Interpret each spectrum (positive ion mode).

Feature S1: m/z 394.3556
LARGE, > 15 %: 71.0848 [C5H11+]; 89.0620; 133.0873; 151.0939; 177.1148; 195.1258; 391.7539
Call: Ion C21H48NO5+, likely [M+NH4]+ of C21H44O5; structure open. Likely class: Organooxygen compounds. RT = 458 s.
Structure candidates for C21H44O5 [M+NH4]+, most likely first: 2-[2-[2-(2-tridecoxyethoxy)ethoxy]ethoxy]ethanol, CCCCCCCCCCCCCOCCOCCOCCOCCO: 0.13; 2-[2-[2-(2-tridecan-7-yloxyethoxy)ethoxy]ethoxy]ethanol, CCCCCCC(CCCCCC)OCCOCCOCCOCCO: 0.06; CCCCCCCCCCCC(C)OCCOCCOCCOCCO (in silico): 0.04; not listed: 0.77

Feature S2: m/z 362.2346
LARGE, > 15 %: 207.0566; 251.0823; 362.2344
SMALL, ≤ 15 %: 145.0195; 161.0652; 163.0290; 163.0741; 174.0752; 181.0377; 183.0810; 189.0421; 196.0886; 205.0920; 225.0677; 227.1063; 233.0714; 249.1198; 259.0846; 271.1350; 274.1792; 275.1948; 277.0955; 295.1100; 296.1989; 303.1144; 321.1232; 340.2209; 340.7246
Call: No confident match or formula. RT = 444 s

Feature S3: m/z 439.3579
LARGE, > 15 %: 439.3578 [C30H47O2+ (precursor)]
SMALL, ≤ 15 %: 95.0857 [C7H11+]; 107.0889; 109.1013 [C8H13+]; 111.1166 [C8H15+]; 121.1046; 123.1151; 133.1012 [C10H13+]; 135.1162 [C10H15+]; 137.1332 [C10H17+]; 149.0956 [C10H13O+]; 161.1335 [C12H17+]; 175.1512; 177.1244; 177.1650 [C13H21+]; 189.1658 [C14H21+]; 205.1640; 233.1518; 233.1930 [C16H25O+]; 287.2354 [C20H31O+]; 288.2428; 301.2181 [C20H29O2+]; 421.3437 [C30H45O+ (loss of H2O)]; 437.3451
Call: Ion C30H47O2+, likely [M+H]+ of C30H46O2; structure open. Likely class: Prenol lipids. RT = 545 s

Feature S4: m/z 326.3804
LARGE, > 15 %: 186.2229 [C12H28N+]; 326.3805 [C22H48N+ (precursor)]
SMALL, ≤ 15 %: 184.2073 [C12H26N+]; 187.2245
Call: Didecyl-dimethylammonium, CCCCCCCCCC[N+](C)(C)CCCCCCCCCC or a close isomer (C22H48N, [M]+). Likely class: Organonitrogen compounds. RT = 464 s.
Structure candidates for C22H48N [M]+, most likely first: Didecyl-dimethylammonium, CCCCCCCCCC[N+](C)(C)CCCCCCCCCC: 0.96; not listed: 0.04

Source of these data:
Organism: Homo sapiens
Instrument: maXis
Preparation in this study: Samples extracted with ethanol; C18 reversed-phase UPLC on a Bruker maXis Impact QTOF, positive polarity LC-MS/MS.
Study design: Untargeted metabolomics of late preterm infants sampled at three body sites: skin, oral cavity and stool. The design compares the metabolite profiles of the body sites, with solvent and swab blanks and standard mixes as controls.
Clinical group: healthy late preterm infant
Method: C18 RP-UPLC maXis Impact positive mode
Material: skin swab
Keywords: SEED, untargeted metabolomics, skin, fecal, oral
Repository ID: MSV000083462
